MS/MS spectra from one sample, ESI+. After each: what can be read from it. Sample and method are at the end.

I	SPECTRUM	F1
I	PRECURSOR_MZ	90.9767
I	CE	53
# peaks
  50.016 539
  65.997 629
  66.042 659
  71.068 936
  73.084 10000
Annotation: No annotation. Retention 715 s.

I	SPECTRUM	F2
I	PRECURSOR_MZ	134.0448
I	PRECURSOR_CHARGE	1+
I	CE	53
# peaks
  51.895 566
  56.049 635 [C3H6N+ loss of CH2O4]
  70.065 1274
  74.024 10000 [C2H4NO2+ loss of C2H4O2]
  74.060 826
  86.096 1035
  88.040 5317 [C3H6NO2+ loss of CH2O2]
  88.076 1451
  92.004 989
  99.044 712
  106.915 667
  116.071 1707
Annotation: Best structure, with high confidence: Aspartic acid, NC(CC(=O)O)C(=O)O (C4H7NO4, [M+H]+). (p = 0.92). Retention 744 s.
Candidates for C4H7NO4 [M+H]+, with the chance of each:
92% Aspartic acid, NC(CC(=O)O)C(=O)O
8% other

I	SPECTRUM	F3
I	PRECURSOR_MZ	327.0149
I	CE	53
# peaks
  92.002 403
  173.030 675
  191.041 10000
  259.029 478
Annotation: Not annotated. Retention 710 s.

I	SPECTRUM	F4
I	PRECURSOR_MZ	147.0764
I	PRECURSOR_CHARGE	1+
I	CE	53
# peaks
  56.050 1361 [C3H6N+ loss of C2H5NO3]
  84.044 10000 [C4H6NO+ loss of CH5NO2]
  130.050 3738 [C5H8NO3+ loss of NH3]
Annotation: [M+H]+, C5H10N2O3, NC(=O)CCC(N)C(=O)O, Glutamine [level 2] Regioisomers cannot be ruled out by MS2. Retention 706 s.

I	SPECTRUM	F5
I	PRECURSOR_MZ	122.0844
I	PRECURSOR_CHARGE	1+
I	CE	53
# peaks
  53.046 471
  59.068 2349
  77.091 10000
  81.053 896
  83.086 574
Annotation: Unknown. Retention 742 s.

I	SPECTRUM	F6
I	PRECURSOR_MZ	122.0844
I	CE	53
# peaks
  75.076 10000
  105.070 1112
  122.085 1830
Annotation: No confident match or formula. Retention 702 s.

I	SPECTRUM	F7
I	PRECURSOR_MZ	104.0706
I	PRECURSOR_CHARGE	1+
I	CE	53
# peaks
  58.066 10000 [C3H8N+ loss of CH2O2]
  60.081 3950 [C3H10N+ loss of CO2]
  61.011 404
  69.034 1210 [C4H5O+ loss of H2O + NH3]
  86.060 1127 [C4H8NO+ loss of H2O]
  87.044 3958 [C4H7O2+ loss of NH3]
  92.005 792
  104.071 1538 [precursor]
Annotation: C4H10NO2+; most likely C4H9NO2 as [M+H]+. No structure assigned. (p = 0.88). Retention 703 s.

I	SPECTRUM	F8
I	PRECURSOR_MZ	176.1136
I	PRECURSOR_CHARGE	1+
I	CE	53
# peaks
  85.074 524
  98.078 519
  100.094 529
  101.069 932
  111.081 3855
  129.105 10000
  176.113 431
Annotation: Unassigned. Retention 719 s.

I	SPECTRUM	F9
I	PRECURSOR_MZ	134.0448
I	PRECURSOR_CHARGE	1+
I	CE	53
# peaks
  74.024 10000 [C2H4NO2+ loss of C2H4O2]
  75.021 405
  75.027 2208
  88.039 4565 [C3H6NO2+ loss of CH2O2]
  88.059 1011
  98.060 630
  116.071 566
  117.038 507
Annotation: Best structure, with high confidence: Aspartic acid, NC(CC(=O)O)C(=O)O (C4H7NO4, [M+H]+). Likely class: Carboxylic acids and derivatives. (p = 1.00). Retention 722 s.
Candidates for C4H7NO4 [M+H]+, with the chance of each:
100% Aspartic acid, NC(CC(=O)O)C(=O)O
0% other

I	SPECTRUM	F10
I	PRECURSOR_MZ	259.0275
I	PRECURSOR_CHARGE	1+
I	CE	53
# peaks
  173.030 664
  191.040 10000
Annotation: Unknown. Retention 709 s.

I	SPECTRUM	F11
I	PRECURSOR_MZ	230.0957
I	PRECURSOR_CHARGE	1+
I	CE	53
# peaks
  58.065 609 [C3H8N+ loss of C6H8N2O2S]
  60.081 3274 [C3H10N+ protonated trimethylamine]
  67.042 1417
  68.050 2478 [C4H6N+ loss of C5H10N2O2S]
  69.057 2422
  94.053 655
  100.022 1285 [C4H6NS+ loss of C5H10N2O2]
  127.033 10000 [C5H7N2S+ loss of C4H9NO2]
  186.106 3848 [C8H16N3S+ loss of CO2]
  230.096 2637 [precursor]
Annotation: C9H16N3O2S, seen as [M]+. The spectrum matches Ergothioneine, C(c1c[nH]c(=S)[nH]1)C(C(=O)O)[N+](C)(C)C (MSI level 2). Class: Organic acids and derivatives / Carboxylic acids and derivatives. Retention 706 s.

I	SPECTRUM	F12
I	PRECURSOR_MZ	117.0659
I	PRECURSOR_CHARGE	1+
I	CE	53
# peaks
  71.069 409
  76.039 10000 [C2H6NO2+ loss of C2H3N]
Annotation: Ion formula C4H9N2O2+; adduct and structure open. Likely class: Carboxylic acids and derivatives. (p = 1.00). Retention 712 s.

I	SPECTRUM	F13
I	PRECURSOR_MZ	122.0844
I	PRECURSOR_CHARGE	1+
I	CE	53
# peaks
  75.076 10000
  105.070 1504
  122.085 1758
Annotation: Unknown. Retention 725 s.

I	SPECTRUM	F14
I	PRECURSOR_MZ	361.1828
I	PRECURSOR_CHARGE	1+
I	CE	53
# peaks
  60.045 4409 [C2H6NO+]
  60.056 588
  70.065 7612 [C4H8N+]
  71.049 412 [C4H7O+]
  72.081 533 [C4H10N+]
  84.044 309 [C4H6NO+]
  100.051 731 [C3H6N3O+]
  102.055 439 [C4H8NO2+]
  112.040 867 [C5H6NO2+]
  112.087 720 [C5H10N3+]
  115.087 806 [C5H11N2O+]
  116.071 1473 [C5H10NO2+]
  158.092 1285 [C6H12N3O2+]
  173.092 425 [C7H13N2O3+ loss of C6H12N4O3]
  175.120 516 [C6H15N4O2+ loss of C7H10N2O4]
  361.183 10000 [precursor]
Annotation: C13H25N6O6+; most likely C13H24N6O6 as [M+H]+. No structure assigned. Likely class: Polypeptides. (p = 0.96). Retention 734 s.

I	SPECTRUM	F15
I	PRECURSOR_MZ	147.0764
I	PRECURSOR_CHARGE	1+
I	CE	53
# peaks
  60.045 10000 [C2H6NO+ loss of C3H5NO2]
  64.928 941
  84.044 1240 [C4H6NO+ loss of CH5NO2]
  88.039 1865 [C3H6NO2+ loss of C2H5NO]
  106.050 3315 [C3H8NO3+ loss of C2H3N]
  123.965 695
  130.050 423 [C5H8NO3+ loss of NH3]
Annotation: Ion formula C5H11N2O3+; adduct and structure open. Likely class: Carboxylic acids and derivatives. (p = 1.00). Retention 728 s.

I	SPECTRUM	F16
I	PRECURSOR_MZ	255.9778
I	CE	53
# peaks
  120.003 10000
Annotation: No annotation. Retention 709 s.

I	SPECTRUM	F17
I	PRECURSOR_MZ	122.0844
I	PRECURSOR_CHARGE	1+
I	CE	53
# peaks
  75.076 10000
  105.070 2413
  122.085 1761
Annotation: Unassigned. Retention 747 s.

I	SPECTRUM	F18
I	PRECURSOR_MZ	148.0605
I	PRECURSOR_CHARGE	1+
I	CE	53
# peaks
  56.050 1511 [C3H6N+ loss of C2H4O4]
  74.024 530 [C2H4NO2+ loss of C3H6O2]
  84.045 9175 [C4H6NO+ loss of CH2O2 + H2O]
  84.081 792
  85.048 2708
  88.039 10000 [C3H6NO2+ loss of C2H4O2]
  102.055 1848 [C4H8NO2+ loss of CH2O2]
  130.050 1438 [C5H8NO3+ loss of H2O]
  130.087 882
  131.053 1689
  148.061 1412 [precursor]
Annotation: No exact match. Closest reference: N-acetyl-dl-glutamic acid, CC(=O)NC(CCC(=O)O)C(=O)O ([M+H]+ 190.0710), shifted by -42.0106 (-C2H2O). Ion C5H10NO4+, neutral C5H9NO4. The scaffold is a hypothesis. Retention 715 s.

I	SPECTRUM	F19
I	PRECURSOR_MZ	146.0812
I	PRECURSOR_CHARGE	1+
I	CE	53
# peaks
  55.055 2471 [C4H7+ loss of C2H5NO3]
  56.050 5444 [C3H6N+ loss of C3H6O3]
  57.040 1312
  58.065 2742 [C3H8N+ loss of C3H4O3]
  62.929 4873
  64.016 10000
  72.081 9863 [C4H10N+ loss of C2H2O3]
  82.065 5356 [C5H8N+ loss of CH2O2 + H2O]
  83.049 2394 [C5H7O+ loss of CH5NO2]
  84.081 2361 [C5H10N+ loss of CH2O3]
  86.096 2771
  88.039 1703 [C3H6NO2+ loss of C3H6O]
  91.054 1980
  92.004 2842
  95.049 1951
  100.076 8320 [C5H10NO+ loss of CH2O2]
  100.112 2832
  102.055 1884 [C4H8NO2+ loss of C2H4O]
  105.070 4758
  110.060 2184 [C6H8NO+ loss of 2 H2O]
  128.071 2001 [C6H10NO2+ loss of H2O]
  146.082 4573 [precursor]
Annotation: Ion formula C6H12NO3+; adduct and structure open. (p = 1.00). Retention 729 s.

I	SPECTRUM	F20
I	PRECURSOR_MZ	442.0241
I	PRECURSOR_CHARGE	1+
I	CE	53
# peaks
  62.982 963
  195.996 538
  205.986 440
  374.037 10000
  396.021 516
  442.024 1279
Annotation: Not annotated. Retention 699 s.

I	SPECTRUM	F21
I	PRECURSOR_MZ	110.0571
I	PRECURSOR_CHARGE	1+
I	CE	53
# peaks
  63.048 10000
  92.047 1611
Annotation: No confident match or formula. Retention 722 s.

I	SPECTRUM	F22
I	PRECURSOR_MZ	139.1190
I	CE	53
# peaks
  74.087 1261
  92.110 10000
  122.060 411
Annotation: Unknown. Retention 709 s.

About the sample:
Organism: Mus musculus
Mass spectrometer: Thermo Q Exactive Orbitrap
Study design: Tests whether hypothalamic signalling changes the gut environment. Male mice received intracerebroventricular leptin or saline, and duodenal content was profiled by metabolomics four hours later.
Treatment: vehicle (saline)
Material: duodenum intestinal content
Time: 4 h after injection
Sample: chromatography: HILIC; Merck SeQuant ZIC-HILIC (150 x 2.1 mm, 5 µm); sample source: Intestinal content
Data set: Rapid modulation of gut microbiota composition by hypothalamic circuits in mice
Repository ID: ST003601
